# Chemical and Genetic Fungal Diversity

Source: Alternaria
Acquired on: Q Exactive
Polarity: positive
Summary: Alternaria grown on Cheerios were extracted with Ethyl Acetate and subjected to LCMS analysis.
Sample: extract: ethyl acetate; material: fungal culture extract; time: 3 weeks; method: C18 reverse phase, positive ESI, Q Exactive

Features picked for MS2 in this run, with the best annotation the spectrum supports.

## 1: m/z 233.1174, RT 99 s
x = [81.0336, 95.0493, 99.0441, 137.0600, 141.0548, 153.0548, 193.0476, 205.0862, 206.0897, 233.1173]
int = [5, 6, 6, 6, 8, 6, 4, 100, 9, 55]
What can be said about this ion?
Ion formula C14H17O3+; adduct and structure open. Confidence 0.99.
Assigned peaks: 233.1173 C14H17O3+ (precursor); 205.0862 C12H13O3+; 153.0548 C8H9O3+; 141.0548 C7H9O3+; 137.0600 C8H9O2+; 99.0441 C5H7O2+; 95.0493 C6H7O+; 81.0336 C5H5O+

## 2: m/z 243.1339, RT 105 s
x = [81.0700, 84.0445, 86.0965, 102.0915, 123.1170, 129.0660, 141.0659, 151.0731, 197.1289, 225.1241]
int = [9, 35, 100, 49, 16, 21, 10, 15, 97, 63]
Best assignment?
Ion C11H19N2O4+, likely [M+H]+ of C11H18N2O4; structure open. Class: Carboxylic acids and derivatives. Confidence 0.79.
Assigned peaks: 225.1241 C11H17N2O3+; 197.1289 C10H17N2O2+; 141.0659 C6H9N2O2+; 129.0660 C5H9N2O2+; 123.1170 C9H15+; 102.0915 C5H12NO+; 86.0965 C5H12N+; 84.0445 C4H6NO+; 81.0700 C6H9+
Ranked candidates for C11H18N2O4 [M+H]+: 3-(5-butan-2-yl-3,6-dioxopiperazin-2-yl)propanoic acid, CCC(C)C1NC(=O)C(CCC(=O)O)NC1=O, p=7%; PyroglutamylIsoleucine, CCC(C)C(NC(=O)C1CCC(=O)N1)C(=O)O, p=6%; Pyroglutamylleucine, CC(C)CC(NC(=O)C1CCC(=O)N1)C(=O)O, p=5%; not listed, p=82%

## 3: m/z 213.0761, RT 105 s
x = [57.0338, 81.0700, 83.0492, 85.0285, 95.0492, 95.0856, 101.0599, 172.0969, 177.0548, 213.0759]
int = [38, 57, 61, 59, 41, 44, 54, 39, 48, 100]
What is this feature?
Ion formula C10H13O5+; adduct and structure open. Confidence 0.93.
Assigned peaks: 213.0759 C10H13O5+ (precursor); 177.0548 C10H9O3+; 101.0599 C5H9O2+; 95.0856 C7H11+; 95.0492 C6H7O+; 85.0285 C4H5O2+; 83.0492 C5H7O+; 81.0700 C6H9+; 57.0338 C3H5O+

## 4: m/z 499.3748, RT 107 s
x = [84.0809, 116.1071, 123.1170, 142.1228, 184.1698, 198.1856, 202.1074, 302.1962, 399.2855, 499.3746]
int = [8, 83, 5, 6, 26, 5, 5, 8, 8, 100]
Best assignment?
Ion C27H51N2O6+, likely [M+H]+ of C27H50N2O6; structure open. Confidence 0.94.
Assigned peaks: 499.3746 C27H51N2O6+ (precursor); 399.2855 C21H39N2O5+; 302.1962 C15H28NO5+; 202.1074 C9H16NO4+; 198.1856 C12H24NO+; 184.1698 C11H22NO+; 142.1228 C8H16NO+; 123.1170 C9H15+; 116.1071 C6H14NO+; 84.0809 C5H10N+

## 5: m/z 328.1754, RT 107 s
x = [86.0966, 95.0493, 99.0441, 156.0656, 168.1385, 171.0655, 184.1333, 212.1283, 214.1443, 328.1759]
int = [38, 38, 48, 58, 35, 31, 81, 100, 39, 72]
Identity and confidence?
Ion C16H26NO6+, likely [M+H]+ of C16H25NO6; structure open. Confidence 0.83.
Assigned peaks: 328.1759 C16H26NO6+ (precursor); 214.1443 C11H20NO3+; 212.1283 C11H18NO3+; 184.1333 C10H18NO2+; 171.0655 C8H11O4+; 168.1385 C10H18NO+; 156.0656 C7H10NO3+; 99.0441 C5H7O2+; 95.0493 C6H7O+; 86.0966 C5H12N+

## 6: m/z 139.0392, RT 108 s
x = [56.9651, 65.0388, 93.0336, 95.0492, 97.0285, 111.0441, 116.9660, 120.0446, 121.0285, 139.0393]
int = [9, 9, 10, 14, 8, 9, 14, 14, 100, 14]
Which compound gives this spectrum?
Ion formula C7H7O3+; adduct and structure open. Confidence 1.00.
Assigned peaks: 139.0393 C7H7O3+ (precursor); 121.0285 C7H5O2+; 111.0441 C6H7O2+; 97.0285 C5H5O2+; 95.0492 C6H7O+; 93.0336 C6H5O+; 65.0388 C5H5+

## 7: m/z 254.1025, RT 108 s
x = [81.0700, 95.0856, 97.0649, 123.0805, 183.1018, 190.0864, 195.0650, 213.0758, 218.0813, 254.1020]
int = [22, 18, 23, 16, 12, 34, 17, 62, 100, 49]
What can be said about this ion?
Ion formula C12H16NO5+; adduct and structure open. Confidence 0.98.
Assigned peaks: 254.1020 C12H16NO5+ (precursor); 218.0813 C12H12NO3+; 213.0758 C10H13O5+; 195.0650 C10H11O4+; 190.0864 C11H12NO2+; 183.1018 C10H15O3+; 123.0805 C8H11O+; 97.0649 C6H9O+; 95.0856 C7H11+; 81.0700 C6H9+

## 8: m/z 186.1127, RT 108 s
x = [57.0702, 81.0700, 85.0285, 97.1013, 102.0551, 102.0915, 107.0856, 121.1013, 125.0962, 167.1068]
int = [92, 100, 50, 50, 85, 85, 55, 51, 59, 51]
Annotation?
Ion formula C9H16NO3+; adduct and structure open. Confidence 0.93.
Assigned peaks: 125.0962 C8H13O+; 107.0856 C8H11+; 97.1013 C7H13+; 85.0285 C4H5O2+; 81.0700 C6H9+; 57.0702 C4H9+

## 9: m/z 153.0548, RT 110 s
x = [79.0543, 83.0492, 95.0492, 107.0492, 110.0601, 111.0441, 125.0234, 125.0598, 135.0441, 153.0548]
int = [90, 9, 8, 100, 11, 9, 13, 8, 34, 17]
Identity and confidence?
Ion formula C8H9O3+; adduct and structure open. Confidence 1.00.
Assigned peaks: 153.0548 C8H9O3+ (precursor); 135.0441 C8H7O2+; 125.0598 C7H9O2+; 125.0234 C6H5O3+; 111.0441 C6H7O2+; 107.0492 C7H7O+; 95.0492 C6H7O+; 83.0492 C5H7O+; 79.0543 C6H7+

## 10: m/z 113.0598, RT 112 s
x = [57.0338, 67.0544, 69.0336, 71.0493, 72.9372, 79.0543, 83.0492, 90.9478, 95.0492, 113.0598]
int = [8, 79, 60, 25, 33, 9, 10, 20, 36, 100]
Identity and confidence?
Ion formula C6H9O2+; adduct and structure open. Confidence 1.00.
Assigned peaks: 113.0598 C6H9O2+ (precursor); 95.0492 C6H7O+; 83.0492 C5H7O+; 71.0493 C4H7O+; 69.0336 C4H5O+; 67.0544 C5H7+; 57.0338 C3H5O+

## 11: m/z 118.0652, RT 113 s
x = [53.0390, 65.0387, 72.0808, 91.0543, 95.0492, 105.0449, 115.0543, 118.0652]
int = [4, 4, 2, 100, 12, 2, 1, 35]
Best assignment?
Ion formula C8H8N+; adduct and structure open. Confidence 1.00.
Assigned peaks: 118.0652 C8H8N+ (precursor); 91.0543 C7H7+; 65.0387 C5H5+; 53.0390 C4H5+

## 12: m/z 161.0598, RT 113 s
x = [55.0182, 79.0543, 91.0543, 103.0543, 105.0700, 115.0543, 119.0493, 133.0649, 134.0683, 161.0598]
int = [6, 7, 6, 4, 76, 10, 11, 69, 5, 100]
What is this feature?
Ion formula C10H9O2+; adduct and structure open. Confidence 1.00.
Assigned peaks: 161.0598 C10H9O2+ (precursor); 133.0649 C9H9O+; 119.0493 C8H7O+; 115.0543 C9H7+; 105.0700 C8H9+; 103.0543 C8H7+; 91.0543 C7H7+; 79.0543 C6H7+; 55.0182 C3H3O+

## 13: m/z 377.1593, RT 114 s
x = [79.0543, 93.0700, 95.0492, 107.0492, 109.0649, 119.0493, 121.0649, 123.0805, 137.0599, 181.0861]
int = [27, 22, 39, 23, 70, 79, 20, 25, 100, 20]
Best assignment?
Ion formula C20H25O7+; adduct and structure open. Confidence 0.99.
Assigned peaks: 181.0861 C10H13O3+; 137.0599 C8H9O2+; 123.0805 C8H11O+; 121.0649 C8H9O+; 119.0493 C8H7O+; 109.0649 C7H9O+; 107.0492 C7H7O+; 95.0492 C6H7O+; 93.0700 C7H9+; 79.0543 C6H7+

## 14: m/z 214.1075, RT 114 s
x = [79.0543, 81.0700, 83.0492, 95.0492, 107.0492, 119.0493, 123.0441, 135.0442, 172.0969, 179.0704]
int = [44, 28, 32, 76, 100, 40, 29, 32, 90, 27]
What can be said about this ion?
Ion formula C10H16NO4+; adduct and structure open. Confidence 1.00.
Assigned peaks: 179.0704 C10H11O3+; 172.0969 C8H14NO3+; 135.0442 C8H7O2+; 123.0441 C7H7O2+; 119.0493 C8H7O+; 107.0492 C7H7O+; 95.0492 C6H7O+; 83.0492 C5H7O+; 81.0700 C6H9+; 79.0543 C6H7+

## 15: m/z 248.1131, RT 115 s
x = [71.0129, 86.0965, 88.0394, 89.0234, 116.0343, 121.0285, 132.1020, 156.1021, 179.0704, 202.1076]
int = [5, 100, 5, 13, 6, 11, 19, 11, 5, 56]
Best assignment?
Ion C10H18NO6+, likely [M+H]+ of C10H17NO6; structure open. Class: Carboxylic acids and derivatives. Confidence 0.96.
Assigned peaks: 202.1076 C9H16NO4+; 156.1021 C8H14NO2+; 132.1020 C6H14NO2+; 121.0285 C7H5O2+; 116.0343 C4H6NO3+; 89.0234 C3H5O3+; 88.0394 C3H6NO2+; 86.0965 C5H12N+; 71.0129 C3H3O2+

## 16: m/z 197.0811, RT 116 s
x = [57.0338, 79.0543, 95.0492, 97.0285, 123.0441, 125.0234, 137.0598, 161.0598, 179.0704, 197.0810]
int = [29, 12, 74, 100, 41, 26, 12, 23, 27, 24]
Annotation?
Ion formula C10H13O4+; adduct and structure open. Confidence 1.00.
Assigned peaks: 197.0810 C10H13O4+ (precursor); 179.0704 C10H11O3+; 161.0598 C10H9O2+; 137.0598 C8H9O2+; 125.0234 C6H5O3+; 123.0441 C7H7O2+; 97.0285 C5H5O2+; 95.0492 C6H7O+; 79.0543 C6H7+; 57.0338 C3H5O+

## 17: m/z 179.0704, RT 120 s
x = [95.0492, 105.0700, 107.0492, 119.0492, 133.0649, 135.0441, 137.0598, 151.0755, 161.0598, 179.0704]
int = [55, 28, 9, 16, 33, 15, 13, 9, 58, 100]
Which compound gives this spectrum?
Ion formula C10H11O3+; adduct and structure open. Confidence 1.00.
Assigned peaks: 179.0704 C10H11O3+ (precursor); 161.0598 C10H9O2+; 151.0755 C9H11O2+; 137.0598 C8H9O2+; 135.0441 C8H7O2+; 133.0649 C9H9O+; 119.0492 C8H7O+; 107.0492 C7H7O+; 105.0700 C8H9+; 95.0492 C6H7O+

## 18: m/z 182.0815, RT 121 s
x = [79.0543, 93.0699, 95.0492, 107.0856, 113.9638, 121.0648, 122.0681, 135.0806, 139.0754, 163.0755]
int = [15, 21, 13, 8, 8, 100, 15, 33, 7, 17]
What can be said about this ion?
Ion formula C9H12NO3+; adduct and structure open. Confidence 0.99.
Assigned peaks: 139.0754 C8H11O2+; 121.0648 C8H9O+; 107.0856 C8H11+; 95.0492 C6H7O+; 93.0699 C7H9+; 79.0543 C6H7+

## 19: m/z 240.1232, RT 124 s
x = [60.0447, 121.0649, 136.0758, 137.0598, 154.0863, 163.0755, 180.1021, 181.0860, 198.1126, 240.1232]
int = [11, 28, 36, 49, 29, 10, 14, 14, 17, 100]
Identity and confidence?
Ion formula C12H18NO4+; adduct and structure open. Confidence 0.94.
Assigned peaks: 240.1232 C12H18NO4+ (precursor); 198.1126 C10H16NO3+; 181.0860 C10H13O3+; 180.1021 C10H14NO2+; 163.0755 C10H11O2+; 154.0863 C8H12NO2+; 137.0598 C8H9O2+; 136.0758 C8H10NO+; 121.0649 C8H9O+; 60.0447 C2H6NO+

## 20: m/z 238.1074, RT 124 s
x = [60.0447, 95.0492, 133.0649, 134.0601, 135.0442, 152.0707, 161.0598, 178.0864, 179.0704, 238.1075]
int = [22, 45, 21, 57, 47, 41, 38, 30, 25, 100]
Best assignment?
Ion formula C12H16NO4+; adduct and structure open. Confidence 0.99.
Assigned peaks: 238.1075 C12H16NO4+ (precursor); 179.0704 C10H11O3+; 178.0864 C10H12NO2+; 161.0598 C10H9O2+; 152.0707 C8H10NO2+; 135.0442 C8H7O2+; 134.0601 C8H8NO+; 133.0649 C9H9O+; 95.0492 C6H7O+; 60.0447 C2H6NO+

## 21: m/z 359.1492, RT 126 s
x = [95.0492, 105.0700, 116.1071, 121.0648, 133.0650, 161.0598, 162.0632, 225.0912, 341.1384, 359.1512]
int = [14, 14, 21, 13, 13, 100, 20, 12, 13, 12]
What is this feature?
Tentative composition C20H23O6+. Confidence 0.76.
Assigned peaks: 359.1512 C20H23O6+ (precursor); 341.1384 C20H21O5+; 225.0912 C15H13O2+; 161.0598 C10H9O2+; 133.0650 C9H9O+; 121.0648 C8H9O+; 105.0700 C8H9+; 95.0492 C6H7O+

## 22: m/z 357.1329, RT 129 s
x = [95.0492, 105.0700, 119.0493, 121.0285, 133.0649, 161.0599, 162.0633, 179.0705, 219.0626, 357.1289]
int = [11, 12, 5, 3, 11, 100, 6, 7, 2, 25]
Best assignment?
Ion formula C20H21O6+; adduct and structure open. Confidence 1.00.
Assigned peaks: 179.0705 C10H11O3+; 161.0599 C10H9O2+; 133.0649 C9H9O+; 119.0493 C8H7O+; 105.0700 C8H9+; 95.0492 C6H7O+

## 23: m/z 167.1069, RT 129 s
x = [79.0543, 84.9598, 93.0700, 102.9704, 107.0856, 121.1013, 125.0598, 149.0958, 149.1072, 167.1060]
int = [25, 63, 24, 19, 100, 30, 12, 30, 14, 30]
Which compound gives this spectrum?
Ion formula C10H15O2+; adduct and structure open. Confidence 1.00.
Assigned peaks: 167.1060 C10H15O2+ (precursor); 149.0958 C10H13O+; 125.0598 C7H9O2+; 121.1013 C9H13+; 107.0856 C8H11+; 93.0700 C7H9+; 79.0543 C6H7+

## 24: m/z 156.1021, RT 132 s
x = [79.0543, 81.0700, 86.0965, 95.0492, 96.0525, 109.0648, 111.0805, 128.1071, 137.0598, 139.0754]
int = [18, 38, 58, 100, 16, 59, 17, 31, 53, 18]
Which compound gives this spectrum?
Ion formula C8H14NO2+; adduct and structure open. Confidence 1.00.
Assigned peaks: 139.0754 C8H11O2+; 111.0805 C7H11O+; 109.0648 C7H9O+; 95.0492 C6H7O+; 81.0700 C6H9+; 79.0543 C6H7+

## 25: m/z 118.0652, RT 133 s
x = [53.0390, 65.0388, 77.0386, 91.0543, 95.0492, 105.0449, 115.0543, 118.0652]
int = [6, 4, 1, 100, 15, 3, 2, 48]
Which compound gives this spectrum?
Ion formula C8H8N+; adduct and structure open. Confidence 1.00.
Assigned peaks: 118.0652 C8H8N+ (precursor); 91.0543 C7H7+; 65.0388 C5H5+; 53.0390 C4H5+

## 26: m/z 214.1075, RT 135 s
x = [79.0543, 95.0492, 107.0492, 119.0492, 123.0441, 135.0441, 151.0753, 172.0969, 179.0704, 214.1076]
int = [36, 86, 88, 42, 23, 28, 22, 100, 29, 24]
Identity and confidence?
Ion formula C10H16NO4+; adduct and structure open. Confidence 1.00.
Assigned peaks: 214.1076 C10H16NO4+ (precursor); 179.0704 C10H11O3+; 172.0969 C8H14NO3+; 151.0753 C9H11O2+; 135.0441 C8H7O2+; 123.0441 C7H7O2+; 119.0492 C8H7O+; 107.0492 C7H7O+; 95.0492 C6H7O+; 79.0543 C6H7+

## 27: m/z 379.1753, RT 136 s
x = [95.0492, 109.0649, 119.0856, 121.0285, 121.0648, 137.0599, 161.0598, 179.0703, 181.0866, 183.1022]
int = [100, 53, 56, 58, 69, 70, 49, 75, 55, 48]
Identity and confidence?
Ion C20H27O7+, likely [M+H]+ of C20H26O7; structure open. Confidence 0.91.
Assigned peaks: 183.1022 C10H15O3+; 181.0866 C10H13O3+; 179.0703 C10H11O3+; 161.0598 C10H9O2+; 137.0599 C8H9O2+; 121.0648 C8H9O+; 121.0285 C7H5O2+; 119.0856 C9H11+; 109.0649 C7H9O+; 95.0492 C6H7O+
Ranked candidates for C20H26O7 [M+H]+: CC(=O)CC1CCCC=CC(=O)OC(CC(C)=O)CCC(=O)C=CC(=O)O1 (in silico), p=12%; CC=CC1CCC(O)C=CC(=O)OC(CC(C)=O)CCC(=O)C=CC(=O)O1 (in silico), p=3%; not listed, p=85%

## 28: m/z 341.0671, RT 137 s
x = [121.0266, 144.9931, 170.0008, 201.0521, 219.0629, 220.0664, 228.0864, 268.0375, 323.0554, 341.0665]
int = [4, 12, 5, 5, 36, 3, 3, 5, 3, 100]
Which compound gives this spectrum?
Ion C13H18NaO7S+, likely [M+Na]+ of C13H18O7S; structure open. Confidence 0.91.
Assigned peaks: 341.0665 C13H18NaO7S+ (precursor); 323.0554 C13H16NaO6S+; 268.0375 C10H13NaO5S+•; 219.0629 C10H12NaO4+; 201.0521 C10H10NaO3+; 144.9931 C3H6NaO3S+; 121.0266 C5H6NaO2+

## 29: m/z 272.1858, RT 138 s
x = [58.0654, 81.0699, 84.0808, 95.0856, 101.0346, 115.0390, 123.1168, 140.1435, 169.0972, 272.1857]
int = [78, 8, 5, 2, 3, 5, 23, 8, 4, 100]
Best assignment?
Ion C14H26NO4+, likely [M+H]+ of C14H25NO4; structure open. Class: Fatty Acyls. Confidence 0.96.
Assigned peaks: 272.1857 C14H26NO4+ (precursor); 140.1435 C9H18N+; 123.1168 C9H15+; 115.0390 C5H7O3+; 84.0808 C5H10N+; 81.0699 C6H9+; 58.0654 C3H8N+
Ranked candidates for C14H25NO4 [M+H]+: COC(=O)CCC(=O)OC1CC(C)(C)NC(C)(C)C1, p=25%; CC1(C)CC(OC(=O)CCCC(=O)O)CC(C)(C)N1, p=23%; CC(CC(=O)OC1CC(C)(C)NC(C)(C)C1)C(=O)O, p=4%; not listed, p=48%

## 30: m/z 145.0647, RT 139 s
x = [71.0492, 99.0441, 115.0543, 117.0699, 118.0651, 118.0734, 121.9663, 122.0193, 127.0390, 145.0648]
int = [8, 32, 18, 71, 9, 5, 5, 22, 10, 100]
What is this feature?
Ion formula C10H9O+; adduct and structure open. Confidence 1.00.
Assigned peaks: 145.0648 C10H9O+ (precursor); 117.0699 C9H9+; 115.0543 C9H7+
